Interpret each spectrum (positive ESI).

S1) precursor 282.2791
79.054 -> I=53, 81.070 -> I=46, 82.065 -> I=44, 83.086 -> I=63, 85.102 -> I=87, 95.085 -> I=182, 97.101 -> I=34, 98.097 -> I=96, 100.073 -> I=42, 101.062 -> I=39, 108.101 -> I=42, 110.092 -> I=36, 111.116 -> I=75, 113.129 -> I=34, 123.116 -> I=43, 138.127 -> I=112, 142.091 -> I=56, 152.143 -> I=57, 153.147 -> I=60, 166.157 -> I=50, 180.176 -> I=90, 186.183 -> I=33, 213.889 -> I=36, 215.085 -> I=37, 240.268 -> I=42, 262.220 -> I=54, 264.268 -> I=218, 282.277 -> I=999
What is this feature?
Ion formula C18H36NO+; adduct and structure open. Retention time: 8.0 min.
Peak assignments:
  79.054 = C6H7+
  81.070 = C6H9+
  82.065 = C5H8N+
  83.086 = C6H11+
  85.102 = C6H13+
  95.085 = C7H11+
  97.101 = C7H13+
  98.097 = C6H12N+
  111.116 = C8H15+
  123.116 = C9H15+
  138.127 = C9H16N+
  152.143 = C10H18N+
  166.157 = C11H20N+
  186.183 = C11H24NO+ loss of C7H12
  240.268 = C16H34N+ loss of C2H2O
  264.268 = C18H34N+ loss of H2O
  282.277 = C18H36NO+ precursor

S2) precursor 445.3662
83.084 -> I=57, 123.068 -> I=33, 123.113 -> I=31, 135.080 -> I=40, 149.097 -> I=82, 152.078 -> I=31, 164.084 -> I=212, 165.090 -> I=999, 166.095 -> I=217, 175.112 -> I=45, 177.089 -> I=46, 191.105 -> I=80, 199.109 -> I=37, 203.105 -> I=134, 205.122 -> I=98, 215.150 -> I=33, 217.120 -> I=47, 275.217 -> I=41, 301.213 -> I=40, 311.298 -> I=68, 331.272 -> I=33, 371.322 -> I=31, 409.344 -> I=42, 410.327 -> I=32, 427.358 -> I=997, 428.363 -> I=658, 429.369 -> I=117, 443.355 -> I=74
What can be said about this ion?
Ion formula C29H49O3+; adduct and structure open. Likely class: Prenol lipids. Retention time: 8.0 min.
Peak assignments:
  83.084 = C6H11+
  135.080 = C9H11O+
  149.097 = C10H13O+
  165.090 = C10H13O2+
  175.112 = C12H15O+
  177.089 = C11H13O2+
  191.105 = C12H15O2+
  203.105 = C13H15O2+
  205.122 = C13H17O2+
  217.120 = C14H17O2+
  301.213 = C20H29O2+
  409.344 = C29H45O+ loss of 2 H2O
  427.358 = C29H47O2+ loss of H2O

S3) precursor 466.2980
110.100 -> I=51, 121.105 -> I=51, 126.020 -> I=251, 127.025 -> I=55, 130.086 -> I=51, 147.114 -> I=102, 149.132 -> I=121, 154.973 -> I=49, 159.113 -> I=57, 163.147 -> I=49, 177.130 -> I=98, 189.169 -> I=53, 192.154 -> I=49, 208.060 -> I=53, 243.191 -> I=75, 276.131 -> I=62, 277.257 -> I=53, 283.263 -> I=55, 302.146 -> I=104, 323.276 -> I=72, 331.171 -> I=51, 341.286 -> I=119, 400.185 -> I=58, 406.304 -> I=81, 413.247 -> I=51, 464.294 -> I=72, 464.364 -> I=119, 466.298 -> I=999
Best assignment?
Ion formula C26H44NO4S+; adduct and structure open. Retention time: 8.1 min.
Peak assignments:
  126.020 = C2H8NO3S+
  130.086 = C6H12NO2+
  149.132 = C11H17+
  163.147 = C12H19+
  177.130 = C9H21OS+
  208.060 = C10H10NO4+
  283.263 = C18H35O2+
  323.276 = C21H39S+
  341.286 = C21H41OS+
  413.247 = C26H37O2S+ loss of 2 H2O + NH3
  466.298 = C26H44NO4S+ precursor

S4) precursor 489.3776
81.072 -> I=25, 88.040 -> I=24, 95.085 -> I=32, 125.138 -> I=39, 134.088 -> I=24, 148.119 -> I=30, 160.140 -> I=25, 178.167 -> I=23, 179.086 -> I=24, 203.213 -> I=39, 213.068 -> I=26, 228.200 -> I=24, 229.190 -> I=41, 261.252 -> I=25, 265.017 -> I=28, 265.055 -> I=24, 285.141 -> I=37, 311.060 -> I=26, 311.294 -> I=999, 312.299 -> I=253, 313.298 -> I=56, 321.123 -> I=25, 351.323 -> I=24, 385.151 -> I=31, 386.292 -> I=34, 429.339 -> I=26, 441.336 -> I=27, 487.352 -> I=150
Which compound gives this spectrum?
C27H53O7+; most likely C27H52O7 as [M+H]+. No structure assigned. Retention time: 8.4 min.
Candidates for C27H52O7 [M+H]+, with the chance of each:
  CCCCCCCCCCCCCCCCCC(=O)OCCOCCOCCOCCC(=O)O (0.23)
  CCCCCCCCCCCCCCCCCC(=O)OCCOCCOCCOCC(=O)OC (0.04)
  other (0.73)
Peak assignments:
  311.294 = C20H39O2+

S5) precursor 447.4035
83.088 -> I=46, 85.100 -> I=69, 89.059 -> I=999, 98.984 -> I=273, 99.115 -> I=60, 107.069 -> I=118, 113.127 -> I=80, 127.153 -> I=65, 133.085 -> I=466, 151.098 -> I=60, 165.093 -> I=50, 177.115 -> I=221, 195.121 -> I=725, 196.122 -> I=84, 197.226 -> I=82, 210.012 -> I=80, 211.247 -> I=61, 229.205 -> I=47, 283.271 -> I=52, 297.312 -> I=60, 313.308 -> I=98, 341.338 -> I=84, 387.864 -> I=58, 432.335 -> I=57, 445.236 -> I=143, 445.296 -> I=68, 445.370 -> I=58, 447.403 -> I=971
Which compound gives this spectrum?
C26H55O5+; most likely C26H54O5 as [M+H]+. No structure assigned. Retention time: 8.5 min.
Candidates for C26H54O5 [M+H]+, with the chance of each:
  2-[2-[2-(2-octadecoxyethoxy)ethoxy]ethoxy]ethanol, CCCCCCCCCCCCCCCCCCOCCOCCOCCOCCO (0.49)
  other (0.51)
Peak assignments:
  85.100 = C6H13+
  99.115 = C7H15+
  107.069 = C4H11O3+
  195.121 = C8H19O5+
  197.226 = C14H29+
  297.312 = C20H41O+
  313.308 = C20H41O2+
  341.338 = C22H45O2+
  447.403 = C26H55O5+ precursor

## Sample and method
Sample origin: Homo sapiens
Instrument: maXis impact HD
Study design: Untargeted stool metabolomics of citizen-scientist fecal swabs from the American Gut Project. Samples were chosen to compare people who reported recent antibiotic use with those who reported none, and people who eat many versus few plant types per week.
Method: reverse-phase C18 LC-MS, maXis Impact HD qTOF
Material: stool (fecal swab)
Extract: 90% ethanol-water
Data set: American Gut Phase 1 - Metabolomics
Keywords: human, stool, fecal, metabolome
